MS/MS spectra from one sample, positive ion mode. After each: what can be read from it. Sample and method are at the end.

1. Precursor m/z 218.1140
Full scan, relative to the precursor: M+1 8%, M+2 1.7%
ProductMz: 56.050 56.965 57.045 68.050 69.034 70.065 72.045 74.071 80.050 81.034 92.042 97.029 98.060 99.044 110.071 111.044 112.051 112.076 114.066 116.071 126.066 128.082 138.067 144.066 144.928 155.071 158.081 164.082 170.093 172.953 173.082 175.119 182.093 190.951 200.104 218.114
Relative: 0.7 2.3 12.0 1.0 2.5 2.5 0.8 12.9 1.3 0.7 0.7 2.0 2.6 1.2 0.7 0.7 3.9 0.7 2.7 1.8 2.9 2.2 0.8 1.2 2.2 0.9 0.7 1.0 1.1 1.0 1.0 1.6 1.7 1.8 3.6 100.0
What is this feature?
Tentative composition C8H16N3O4+. Confidence 0.78. Retention 24.1 min. Energy setting: 53.
Peaks:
- 56.050 C3H6N+
- 57.045 C2H5N2+
- 68.050 C4H6N+
- 69.034 C4H5O+
- 70.065 C4H8N+
- 72.045 C3H6NO+
- 80.050 C5H6N+
- 81.034 C5H5O+
- 97.029 C5H5O2+
- 98.060 C5H8NO+
- 99.044 C5H7O2+
- 110.071 C5H8N3+
- 111.044 C6H7O2+
- 112.051 C4H6N3O+
- 112.076 C6H10NO+
- 114.066 C4H8N3O+
- 116.071 C5H10NO2+
- 126.066 C5H8N3O+ loss of C3H8O3
- 128.082 C5H10N3O+ loss of C3H6O3
- 138.067 C6H8N3O+ loss of C2H8O3
- 144.066 C6H10NO3+ loss of C2H6N2O
- 158.081 C7H12NO3+ loss of CH4N2O
- 164.082 C8H10N3O+ loss of 3 H2O
- 170.093 C7H12N3O2+ loss of CH4O2
- 182.093 C8H12N3O2+ loss of 2 H2O
- 200.104 C8H14N3O3+ loss of H2O
- 218.114 precursor

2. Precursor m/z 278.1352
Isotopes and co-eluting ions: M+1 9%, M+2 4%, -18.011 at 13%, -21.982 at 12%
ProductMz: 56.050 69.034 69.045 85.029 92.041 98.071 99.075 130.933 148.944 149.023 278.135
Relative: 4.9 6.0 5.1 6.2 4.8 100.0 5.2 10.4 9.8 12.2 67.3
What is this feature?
Tentative composition C10H20N3O6+. Confidence 0.51. Retention 24.3 min. Energy setting: 53.
Peaks:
- 56.050 C3H6N+
- 69.034 C4H5O+
- 69.045 C3H5N2+
- 85.029 C4H5O2+
- 98.071 C4H8N3+
- 149.023 C8H5O3+
- 278.135 precursor

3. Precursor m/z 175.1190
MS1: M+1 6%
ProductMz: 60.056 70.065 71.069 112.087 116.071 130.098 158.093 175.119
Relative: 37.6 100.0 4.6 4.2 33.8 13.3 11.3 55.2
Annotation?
C6H14N4O2, seen as [M+H]+. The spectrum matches Arginine, N=C(N)NCCCC(N)C(=O)O (MSI level 2). Belongs to Organic acids and derivatives / Carboxylic acids and derivatives. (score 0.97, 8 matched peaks). Retention 24.3 min. Energy setting: 53.
Peaks:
- 70.065 C4H8N+
- 112.087 C5H10N3+ loss of CH5NO2
- 116.071 C5H10NO2+ loss of CH5N3
- 130.098 C5H12N3O+ loss of CH3NO
- 158.093 C6H12N3O2+ loss of NH3
- 175.119 precursor

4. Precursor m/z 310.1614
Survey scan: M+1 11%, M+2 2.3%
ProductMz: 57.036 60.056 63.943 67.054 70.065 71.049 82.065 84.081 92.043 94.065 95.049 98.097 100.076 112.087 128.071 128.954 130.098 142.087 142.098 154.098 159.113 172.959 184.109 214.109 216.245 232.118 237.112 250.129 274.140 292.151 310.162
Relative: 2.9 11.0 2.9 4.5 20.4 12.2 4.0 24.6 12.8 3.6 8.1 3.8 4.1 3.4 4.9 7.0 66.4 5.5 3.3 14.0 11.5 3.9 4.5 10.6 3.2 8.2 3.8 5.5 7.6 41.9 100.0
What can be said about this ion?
Formula only (level 4): C11H23N3O7, [M+H]+. Retention 24.4 min. Energy setting: 53.
Peaks:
- 67.054 C5H7+
- 70.065 C4H8N+
- 71.049 C4H7O+
- 82.065 C5H8N+
- 84.081 C5H10N+
- 94.065 C6H8N+
- 95.049 C6H7O+
- 98.097 C6H12N+
- 100.076 C5H10NO+
- 112.087 C5H10N3+
- 128.071 C6H10NO2+
- 130.098 C5H12N3O+
- 142.087 C7H12NO2+
- 142.098 C6H12N3O+
- 154.098 C7H12N3O+
- 159.113 C7H15N2O2+
- 184.109 C8H14N3O2+
- 214.109 C10H16NO4+ loss of CH8N2O3
- 232.118 C10H18NO5+ loss of CH6N2O2
- 250.129 C10H20NO6+ loss of CH4N2O
- 274.140 C11H20N3O5+ loss of 2 H2O
- 292.151 C11H22N3O6+ loss of H2O
- 310.162 precursor

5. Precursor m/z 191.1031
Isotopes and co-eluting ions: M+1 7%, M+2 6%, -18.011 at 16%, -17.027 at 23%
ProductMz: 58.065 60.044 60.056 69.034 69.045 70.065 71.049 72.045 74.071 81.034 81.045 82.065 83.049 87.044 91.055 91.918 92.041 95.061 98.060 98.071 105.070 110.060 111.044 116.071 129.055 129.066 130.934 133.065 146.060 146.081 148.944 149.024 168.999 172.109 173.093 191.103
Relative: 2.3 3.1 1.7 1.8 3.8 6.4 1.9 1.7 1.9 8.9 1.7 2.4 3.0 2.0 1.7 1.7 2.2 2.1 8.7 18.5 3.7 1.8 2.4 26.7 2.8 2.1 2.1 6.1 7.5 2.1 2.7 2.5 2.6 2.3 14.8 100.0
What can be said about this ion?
Composition C7H15N2O4+; not identified further. Class: Carboxylic acids and derivatives. Confidence 0.96. Retention 24.6 min. Energy setting: 53.
Peaks:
- 58.065 C3H8N+
- 60.044 C2H6NO+
- 69.034 C4H5O+
- 69.045 C3H5N2+
- 70.065 C4H8N+
- 71.049 C4H7O+
- 72.045 C3H6NO+
- 81.034 C5H5O+
- 81.045 C4H5N2+
- 82.065 C5H8N+
- 83.049 C5H7O+
- 87.044 C4H7O2+
- 95.061 C5H7N2+ loss of C2H8O4
- 98.060 C5H8NO+ loss of C2H7NO3
- 110.060 C6H8NO+ loss of CH7NO3
- 111.044 C6H7O2+ loss of CH8N2O2
- 116.071 C5H10NO2+ loss of C2H5NO2
- 129.055 C6H9O3+ loss of CH6N2O
- 129.066 C5H9N2O2+ loss of C2H6O2
- 146.081 C6H12NO3+ loss of CH3NO
- 173.093 C7H13N2O3+ loss of H2O
- 191.103 precursor

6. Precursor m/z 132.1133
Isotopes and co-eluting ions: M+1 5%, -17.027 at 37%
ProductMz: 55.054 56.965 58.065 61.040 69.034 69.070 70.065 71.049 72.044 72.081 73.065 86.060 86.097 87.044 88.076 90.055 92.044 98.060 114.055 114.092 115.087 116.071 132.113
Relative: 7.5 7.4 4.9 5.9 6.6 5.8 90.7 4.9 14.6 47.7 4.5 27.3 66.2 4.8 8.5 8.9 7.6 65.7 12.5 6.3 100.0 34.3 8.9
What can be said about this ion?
Composition C5H14N3O+; not identified further. Confidence 0.99. Retention 24.9 min. Energy setting: 53.
Chance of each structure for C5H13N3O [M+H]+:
- N-carbamoylputrescine, NCCCCNC(N)=O: 0.15
- other: 0.85
Peaks:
- 55.054 C4H7+ loss of CH7N3O
- 58.065 C3H8N+ loss of C2H6N2O
- 69.034 C4H5O+ loss of CH9N3
- 70.065 C4H8N+ loss of CH6N2O
- 71.049 C4H7O+ loss of CH7N3
- 72.044 C3H6NO+ loss of C2H8N2
- 72.081 C4H10N+ loss of CH4N2O
- 73.065 C4H9O+ loss of CH5N3
- 86.060 C4H8NO+ loss of CH6N2
- 88.076 C4H10NO+ loss of CH4N2
- 115.087 C5H11N2O+ loss of NH3
- 132.113 precursor

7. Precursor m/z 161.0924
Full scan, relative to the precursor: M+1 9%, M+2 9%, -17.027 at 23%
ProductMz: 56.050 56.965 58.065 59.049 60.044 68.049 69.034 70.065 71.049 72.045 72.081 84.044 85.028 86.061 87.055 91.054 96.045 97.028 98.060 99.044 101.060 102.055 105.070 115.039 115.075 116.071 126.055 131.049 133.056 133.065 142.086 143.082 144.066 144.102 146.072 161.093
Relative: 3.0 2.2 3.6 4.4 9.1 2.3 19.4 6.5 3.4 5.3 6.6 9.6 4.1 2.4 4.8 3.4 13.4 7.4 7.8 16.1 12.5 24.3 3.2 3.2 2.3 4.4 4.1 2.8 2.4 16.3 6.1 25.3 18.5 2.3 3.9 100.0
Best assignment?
Composition C6H13N2O3+; not identified further. Confidence 0.99. Retention 25.0 min. Energy setting: 53.
Peaks:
- 56.050 C3H6N+
- 58.065 C3H8N+
- 59.049 C3H7O+
- 60.044 C2H6NO+
- 68.049 C4H6N+ loss of C2H7NO3
- 69.034 C4H5O+ loss of C2H8N2O2
- 70.065 C4H8N+ loss of C2H5NO3
- 71.049 C4H7O+ loss of C2H6N2O2
- 72.045 C3H6NO+ loss of C3H7NO2
- 72.081 C4H10N+ loss of C2H3NO3
- 84.044 C4H6NO+ loss of C2H7NO2
- 85.028 C4H5O2+ loss of C2H8N2O
- 86.061 C4H8NO+ loss of C2H5NO2
- 87.055 C3H7N2O+ loss of C3H6O2
- 96.045 C5H6NO+ loss of CH7NO2
- 97.028 C5H5O2+ loss of CH8N2O
- 98.060 C5H8NO+ loss of CH5NO2
- 99.044 C5H7O2+ loss of CH6N2O
- 101.060 C5H9O2+ loss of CH4N2O
- 102.055 C4H8NO2+ loss of C2H5NO
- 115.039 C5H7O3+ loss of CH6N2
- 116.071 C5H10NO2+ loss of CH3NO
- 126.055 C6H8NO2+ loss of H2O + NH3
- 143.082 C6H11N2O2+ loss of H2O
- 144.066 C6H10NO3+ loss of NH3
- 161.093 precursor

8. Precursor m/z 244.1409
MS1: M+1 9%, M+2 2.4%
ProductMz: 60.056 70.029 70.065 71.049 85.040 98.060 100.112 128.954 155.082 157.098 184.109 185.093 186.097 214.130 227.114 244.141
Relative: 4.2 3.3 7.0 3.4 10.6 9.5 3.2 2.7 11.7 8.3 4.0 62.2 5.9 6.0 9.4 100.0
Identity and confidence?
Likely formula C9H17N5O3 ([M+H]+, ion C9H18N5O3+). Class: Carboxylic acids and derivatives. Confidence 0.96. Retention 25.6 min. Energy setting: 53.
Peaks:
- 70.029 C3H4NO+
- 70.065 C4H8N+
- 71.049 C4H7O+
- 85.040 C3H5N2O+
- 98.060 C5H8NO+
- 100.112 C6H14N+
- 155.082 C7H11N2O2+ loss of C2H7N3O
- 157.098 C7H13N2O2+ loss of C2H5N3O
- 184.109 C8H14N3O2+ loss of CH4N2O
- 185.093 C8H13N2O3+ loss of CH5N3
- 214.130 C8H16N5O2+ loss of CH2O
- 227.114 C9H15N4O3+ loss of NH3
- 244.141 precursor

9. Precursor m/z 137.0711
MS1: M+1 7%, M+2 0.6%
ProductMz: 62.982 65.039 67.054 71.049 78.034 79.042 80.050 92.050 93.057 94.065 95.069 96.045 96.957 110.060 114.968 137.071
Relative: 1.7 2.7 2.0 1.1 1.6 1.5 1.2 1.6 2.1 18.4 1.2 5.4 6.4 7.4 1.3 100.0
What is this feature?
Level 2: 1-Methylnicotinamide | C7H9N2O | [M]+ | C[n+]1cccc(C(N)=O)c1. Class: Organoheterocyclic compounds > Pyridines and derivatives. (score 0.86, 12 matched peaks). Retention 25.9 min. Energy setting: 53.
Peaks:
- 65.039 C5H5+ loss of C2H4N2O
- 67.054 C5H7+ loss of C2H2N2O
- 78.034 C5H4N+ loss of C2H5NO
- 80.050 C5H6N+ loss of C2H3NO
- 92.050 C6H6N+ loss of CH3NO
- 93.057 C6H7N+•
- 94.065 C6H8N+ loss of HNCO
- 96.045 C5H6NO+ loss of C2H3N
- 110.060 C6H8NO+ loss of HCN
- 137.071 precursor

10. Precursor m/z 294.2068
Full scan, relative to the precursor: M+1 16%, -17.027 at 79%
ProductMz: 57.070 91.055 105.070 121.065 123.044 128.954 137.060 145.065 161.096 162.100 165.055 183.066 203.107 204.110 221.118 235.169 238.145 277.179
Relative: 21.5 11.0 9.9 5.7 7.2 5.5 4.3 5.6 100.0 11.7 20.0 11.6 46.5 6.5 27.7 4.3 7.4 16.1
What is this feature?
Composition C17H28NO3+; not identified further. Confidence 1.00. Retention 27.0 min. Energy setting: 53.
Peaks:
- 57.070 C4H9+
- 91.055 C7H7+
- 105.070 C8H9+
- 121.065 C8H9O+
- 123.044 C7H7O2+
- 137.060 C8H9O2+
- 145.065 C10H9O+
- 161.096 C11H13O+
- 165.055 C9H9O3+
- 221.118 C13H17O3+ loss of C4H11N
- 238.145 C13H20NO3+ loss of C4H8
- 277.179 C17H25O3+ loss of NH3

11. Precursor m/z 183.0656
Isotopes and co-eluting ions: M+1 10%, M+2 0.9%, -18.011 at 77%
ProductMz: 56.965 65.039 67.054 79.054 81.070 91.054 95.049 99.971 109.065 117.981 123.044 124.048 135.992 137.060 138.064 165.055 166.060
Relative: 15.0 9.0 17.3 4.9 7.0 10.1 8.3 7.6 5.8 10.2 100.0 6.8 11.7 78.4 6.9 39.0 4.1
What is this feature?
Composition C9H11O4+; not identified further. Confidence 1.00. Retention 27.1 min. Energy setting: 53.
Peaks:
- 65.039 C5H5+
- 67.054 C5H7+
- 79.054 C6H7+
- 81.070 C6H9+
- 91.054 C7H7+ loss of C2H4O4
- 95.049 C6H7O+ loss of C3H4O3
- 109.065 C7H9O+ loss of C2H2O3
- 123.044 C7H7O2+ loss of C2H4O2
- 137.060 C8H9O2+ loss of CH2O2
- 165.055 C9H9O3+ loss of H2O

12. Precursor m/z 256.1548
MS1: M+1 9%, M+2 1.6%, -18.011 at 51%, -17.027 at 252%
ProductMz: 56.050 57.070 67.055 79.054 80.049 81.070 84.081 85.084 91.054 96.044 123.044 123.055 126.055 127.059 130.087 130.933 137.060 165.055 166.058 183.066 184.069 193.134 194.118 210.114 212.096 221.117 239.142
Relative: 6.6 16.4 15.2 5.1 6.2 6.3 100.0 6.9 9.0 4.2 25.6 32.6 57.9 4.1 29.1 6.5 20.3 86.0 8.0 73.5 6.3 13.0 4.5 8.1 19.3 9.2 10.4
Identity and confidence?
Composition C13H22NO4+; not identified further. Another ion of the same compound would help confirm this. Confidence 0.98. Retention 27.1 min. Energy setting: 53.
Peaks:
- 57.070 C4H9+
- 67.055 C5H7+
- 79.054 C6H7+
- 81.070 C6H9+
- 91.054 C7H7+
- 123.044 C7H7O2+
- 137.060 C8H9O2+
- 183.066 C9H11O4+ loss of C4H11N
- 194.118 C11H16NO2+ loss of C2H6O2
- 210.114 C11H16NO3+ loss of C2H6O
- 221.117 C13H17O3+ loss of H2O + NH3

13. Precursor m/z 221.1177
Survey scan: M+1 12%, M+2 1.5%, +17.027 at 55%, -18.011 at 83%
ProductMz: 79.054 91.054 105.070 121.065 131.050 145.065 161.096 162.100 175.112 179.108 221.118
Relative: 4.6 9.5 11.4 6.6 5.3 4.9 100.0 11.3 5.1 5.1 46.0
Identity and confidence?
Composition C13H17O3+; not identified further. Confidence 1.00. May be an in-source fragment of scan 10. Retention 27.1 min. Energy setting: 53.
Peaks:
- 79.054 C6H7+
- 91.054 C7H7+
- 105.070 C8H9+
- 121.065 C8H9O+
- 131.050 C9H7O+ loss of C4H10O2
- 145.065 C10H9O+ loss of C3H8O2
- 161.096 C11H13O+ loss of C2H4O2
- 175.112 C12H15O+ loss of CH2O2
- 179.108 C11H15O2+ loss of C2H2O
- 221.118 precursor

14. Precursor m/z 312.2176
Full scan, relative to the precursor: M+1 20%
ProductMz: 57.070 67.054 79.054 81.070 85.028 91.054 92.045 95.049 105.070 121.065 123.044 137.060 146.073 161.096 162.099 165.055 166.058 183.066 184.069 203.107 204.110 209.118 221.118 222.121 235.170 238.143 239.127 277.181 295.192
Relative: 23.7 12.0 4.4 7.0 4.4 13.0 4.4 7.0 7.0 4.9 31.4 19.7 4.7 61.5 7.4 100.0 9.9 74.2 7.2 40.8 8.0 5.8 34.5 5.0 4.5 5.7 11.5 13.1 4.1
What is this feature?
Likely formula C17H26O4 ([M+NH4]+, ion C17H30NO4+). Confidence 0.93. Retention 27.1 min. Energy setting: 53.
Peaks:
- 57.070 C4H9+
- 67.054 C5H7+
- 79.054 C6H7+
- 81.070 C6H9+
- 85.028 C4H5O2+
- 91.054 C7H7+
- 95.049 C6H7O+
- 105.070 C8H9+
- 121.065 C8H9O+
- 123.044 C7H7O2+
- 137.060 C8H9O2+
- 161.096 C11H13O+
- 165.055 C9H9O3+
- 183.066 C9H11O4+
- 209.118 C12H17O3+
- 235.170 C15H23O2+ loss of C2H7NO2
- 238.143 C13H20NO3+ loss of C4H10O
- 239.127 C13H19O4+ loss of C4H11N
- 277.181 C17H25O3+ loss of H2O + NH3

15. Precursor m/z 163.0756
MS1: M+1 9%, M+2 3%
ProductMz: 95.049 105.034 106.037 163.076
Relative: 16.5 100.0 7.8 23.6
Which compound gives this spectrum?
Composition C10H11O2+; not identified further. Confidence 1.00. Retention 27.2 min. Energy setting: 53.
Peaks:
- 95.049 C6H7O+ loss of C4H4O
- 105.034 C7H5O+ loss of C3H6O
- 163.076 precursor

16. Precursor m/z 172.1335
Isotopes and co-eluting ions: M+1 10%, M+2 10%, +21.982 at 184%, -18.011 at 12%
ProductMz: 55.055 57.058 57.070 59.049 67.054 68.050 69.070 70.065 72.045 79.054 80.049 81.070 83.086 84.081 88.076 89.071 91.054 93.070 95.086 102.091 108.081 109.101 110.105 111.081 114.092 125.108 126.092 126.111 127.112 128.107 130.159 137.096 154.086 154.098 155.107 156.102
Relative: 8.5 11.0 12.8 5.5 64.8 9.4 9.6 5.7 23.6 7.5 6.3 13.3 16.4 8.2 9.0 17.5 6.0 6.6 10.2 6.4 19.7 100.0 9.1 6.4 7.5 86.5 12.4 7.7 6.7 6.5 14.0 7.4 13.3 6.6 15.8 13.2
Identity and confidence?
Composition C9H18NO2+; not identified further. Confidence 0.99. Retention 27.3 min. Energy setting: 53.
Peaks:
- 55.055 C4H7+
- 57.070 C4H9+
- 59.049 C3H7O+
- 67.054 C5H7+
- 68.050 C4H6N+
- 69.070 C5H9+
- 70.065 C4H8N+
- 72.045 C3H6NO+
- 79.054 C6H7+ loss of C3H11NO2
- 80.049 C5H6N+ loss of C4H12O2
- 81.070 C6H9+ loss of C3H9NO2
- 83.086 C6H11+ loss of C3H7NO2
- 84.081 C5H10N+ loss of C4H8O2
- 88.076 C4H10NO+ loss of C5H8O
- 91.054 C7H7+ loss of C2H11NO2
- 93.070 C7H9+ loss of C2H9NO2
- 95.086 C7H11+ loss of C2H7NO2
- 102.091 C5H12NO+ loss of C4H6O
- 108.081 C7H10N+ loss of C2H8O2
- 109.101 C8H13+ loss of CH5NO2
- 111.081 C7H11O+ loss of C2H7NO
- 114.092 C6H12NO+ loss of C3H6O
- 126.092 C7H12NO+ loss of C2H6O
- 128.107 C7H14NO+ loss of C2H4O
- 137.096 C9H13O+ loss of H2O + NH3
- 155.107 C9H15O2+ loss of NH3
- 156.102 C8H14NO2+ loss of CH4

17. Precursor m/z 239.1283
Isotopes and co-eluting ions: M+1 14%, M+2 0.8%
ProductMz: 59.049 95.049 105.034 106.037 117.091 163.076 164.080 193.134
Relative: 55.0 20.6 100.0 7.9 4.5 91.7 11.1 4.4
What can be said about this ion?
Likely formula C13H18O4 ([M+H]+, ion C13H19O4+). Class: Benzene and substituted derivatives. Confidence 0.96. Retention 27.4 min. Energy setting: 53.
Chance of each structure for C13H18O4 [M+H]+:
- 1-(2-hydroxypropoxy)propan-2-yl benzoate, CC(O)COCC(C)OC(=O)c1ccccc1: 0.10
- other: 0.90
Peaks:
- 59.049 C3H7O+
- 95.049 C6H7O+
- 105.034 C7H5O+
- 117.091 C6H13O2+
- 163.076 C10H11O2+ loss of C3H8O2

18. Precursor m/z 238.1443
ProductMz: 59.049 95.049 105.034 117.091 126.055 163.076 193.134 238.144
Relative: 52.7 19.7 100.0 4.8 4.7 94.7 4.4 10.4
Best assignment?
Composition C13H20NO3+; not identified further. Class: Benzene and substituted derivatives. Confidence 0.98. Retention 27.4 min. Energy setting: 53.
Peaks:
- 59.049 C3H7O+
- 95.049 C6H7O+
- 105.034 C7H5O+
- 117.091 C6H13O2+
- 126.055 C6H8NO2+
- 163.076 C10H11O2+ loss of C3H9NO
- 238.144 precursor

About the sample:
Organism listed for the study: Mus musculus
MS platform: Thermo Q Exactive Orbitrap
Run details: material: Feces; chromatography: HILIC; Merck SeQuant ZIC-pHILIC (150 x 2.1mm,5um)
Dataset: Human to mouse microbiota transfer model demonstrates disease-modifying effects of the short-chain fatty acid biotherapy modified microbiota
